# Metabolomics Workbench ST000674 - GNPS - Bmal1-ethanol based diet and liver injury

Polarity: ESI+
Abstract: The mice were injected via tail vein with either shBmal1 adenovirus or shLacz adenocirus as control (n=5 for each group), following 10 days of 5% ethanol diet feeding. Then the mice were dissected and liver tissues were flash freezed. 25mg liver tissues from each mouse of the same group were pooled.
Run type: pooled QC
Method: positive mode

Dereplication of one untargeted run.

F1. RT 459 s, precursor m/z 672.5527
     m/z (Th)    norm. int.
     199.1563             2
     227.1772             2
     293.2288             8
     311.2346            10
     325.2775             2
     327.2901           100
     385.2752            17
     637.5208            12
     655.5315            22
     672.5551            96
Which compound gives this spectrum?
Lipid: DG 17:0_22:6 (C42H70O5, [M+NH4]+).

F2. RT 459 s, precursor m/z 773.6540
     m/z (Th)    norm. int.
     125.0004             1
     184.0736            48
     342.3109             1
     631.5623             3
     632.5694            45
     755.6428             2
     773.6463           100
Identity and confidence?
Lipid: SM 39:1;O2 (C44H89N2O6P, [M+H]+).

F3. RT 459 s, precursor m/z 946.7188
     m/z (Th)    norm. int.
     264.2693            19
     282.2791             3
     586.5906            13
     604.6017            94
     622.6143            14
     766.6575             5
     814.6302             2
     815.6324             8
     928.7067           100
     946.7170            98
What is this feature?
Ion C52H100NO13+, likely [M+H]+ of C52H99NO13; structure open. Estimated probability 1.00.

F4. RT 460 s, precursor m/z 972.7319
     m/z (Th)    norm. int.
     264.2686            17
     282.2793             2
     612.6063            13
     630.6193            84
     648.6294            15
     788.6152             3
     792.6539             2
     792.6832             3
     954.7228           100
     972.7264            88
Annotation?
[M+H]+ of Hex2Cer 18:1;O2/24:1, C54H101NO13; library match, given at the level the spectrum supports.

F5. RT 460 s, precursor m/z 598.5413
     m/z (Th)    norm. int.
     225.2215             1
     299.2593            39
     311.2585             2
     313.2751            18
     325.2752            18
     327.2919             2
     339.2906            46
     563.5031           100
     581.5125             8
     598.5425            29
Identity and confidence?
diacylglycerol; DG 33:1; C36H68O5; [M+NH4]+.

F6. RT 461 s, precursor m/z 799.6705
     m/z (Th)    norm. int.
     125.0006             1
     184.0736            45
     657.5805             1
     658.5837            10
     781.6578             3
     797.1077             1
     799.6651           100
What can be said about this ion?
sphingomyelin; SM 41:2;O2; C46H91N2O6P; [M+H]+.

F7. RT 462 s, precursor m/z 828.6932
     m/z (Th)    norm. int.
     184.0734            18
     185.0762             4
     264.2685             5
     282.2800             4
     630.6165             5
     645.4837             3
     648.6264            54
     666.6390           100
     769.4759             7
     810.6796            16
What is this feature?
Ion C48H94NO9+, likely [M+H]+ of C48H93NO9; structure open. Estimated probability 0.96.

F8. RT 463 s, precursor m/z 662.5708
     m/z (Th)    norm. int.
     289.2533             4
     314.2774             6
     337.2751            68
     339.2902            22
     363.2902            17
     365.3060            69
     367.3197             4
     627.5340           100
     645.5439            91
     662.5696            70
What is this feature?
Head-group and chain ions give diacylglycerol: DG 18:2_20:2, C41H72O5, [M+NH4]+.

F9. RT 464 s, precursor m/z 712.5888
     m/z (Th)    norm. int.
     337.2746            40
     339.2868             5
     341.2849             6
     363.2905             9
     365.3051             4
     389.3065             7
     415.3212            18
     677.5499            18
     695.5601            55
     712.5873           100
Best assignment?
diacylglycerol; DG 42:7; C45H74O5; [M+NH4]+.

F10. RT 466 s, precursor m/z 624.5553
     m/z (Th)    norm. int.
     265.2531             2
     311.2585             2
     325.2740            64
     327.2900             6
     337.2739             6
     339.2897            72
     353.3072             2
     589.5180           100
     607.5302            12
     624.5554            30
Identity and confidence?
Head-group and chain ions give diacylglycerol: DG 17:1_18:1, C38H70O5, [M+NH4]+. Chain lengths come from the fragments; sn-positions and double-bond positions are open.

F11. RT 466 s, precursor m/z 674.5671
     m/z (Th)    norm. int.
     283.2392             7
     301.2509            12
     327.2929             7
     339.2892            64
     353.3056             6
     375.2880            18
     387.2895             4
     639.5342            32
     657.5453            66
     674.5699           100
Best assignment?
Ion C42H76NO5+, likely [M+NH4]+ of C42H72O5; structure open. Estimated probability 0.96.

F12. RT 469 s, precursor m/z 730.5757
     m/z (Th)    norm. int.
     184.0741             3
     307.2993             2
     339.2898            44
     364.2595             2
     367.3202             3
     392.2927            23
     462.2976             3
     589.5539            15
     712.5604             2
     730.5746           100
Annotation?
Composition C41H81NO7P+; not identified further. Class: Glycerophospholipids. Estimated probability 1.00.

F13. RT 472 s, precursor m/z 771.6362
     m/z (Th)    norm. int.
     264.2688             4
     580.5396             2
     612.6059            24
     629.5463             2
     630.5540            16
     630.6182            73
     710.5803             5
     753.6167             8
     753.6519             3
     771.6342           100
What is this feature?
Ion C44H88N2O6P+, likely [M+H]+ of C44H87N2O6P; structure open. Estimated probability 0.95.

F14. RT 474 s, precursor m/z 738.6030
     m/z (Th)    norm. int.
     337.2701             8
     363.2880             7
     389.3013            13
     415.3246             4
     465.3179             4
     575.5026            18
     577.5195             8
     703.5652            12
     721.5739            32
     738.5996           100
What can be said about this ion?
Lipid: DG 20:3_24:5 (C47H76O5, [M+NH4]+).

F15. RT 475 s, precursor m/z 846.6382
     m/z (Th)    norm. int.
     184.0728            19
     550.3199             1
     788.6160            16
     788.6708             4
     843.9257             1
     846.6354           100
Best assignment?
[M+H]+ of PC O-42:7, C50H88NO7P (rule-based lipid annotation). Sum composition; the individual chains are not resolved.

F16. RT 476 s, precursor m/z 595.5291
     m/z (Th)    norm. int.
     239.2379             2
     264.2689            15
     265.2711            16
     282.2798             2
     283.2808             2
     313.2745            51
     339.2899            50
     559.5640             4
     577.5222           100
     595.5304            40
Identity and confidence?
Best ion formula, uncertain: C37H71O5+.

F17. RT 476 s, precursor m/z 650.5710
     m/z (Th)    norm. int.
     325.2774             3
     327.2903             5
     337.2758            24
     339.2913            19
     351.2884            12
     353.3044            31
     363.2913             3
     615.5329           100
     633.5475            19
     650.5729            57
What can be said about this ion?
diacylglycerol; DG 37:3; C40H72O5; [M+NH4]+.

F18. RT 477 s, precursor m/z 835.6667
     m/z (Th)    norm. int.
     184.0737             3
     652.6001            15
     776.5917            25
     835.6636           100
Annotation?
[M+Na]+ of SM 42:2;O2, C47H93N2O6P. Estimated probability 0.95.

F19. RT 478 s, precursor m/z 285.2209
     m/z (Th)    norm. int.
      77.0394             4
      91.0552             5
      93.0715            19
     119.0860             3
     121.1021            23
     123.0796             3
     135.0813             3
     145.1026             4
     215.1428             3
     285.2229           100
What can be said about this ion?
Composition C20H29O+; not identified further. Class: Prenol lipids. Estimated probability 0.99.

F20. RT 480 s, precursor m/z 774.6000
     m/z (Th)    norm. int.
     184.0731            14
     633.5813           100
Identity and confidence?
Composition C43H85NO8P+; not identified further. Estimated probability 1.00.
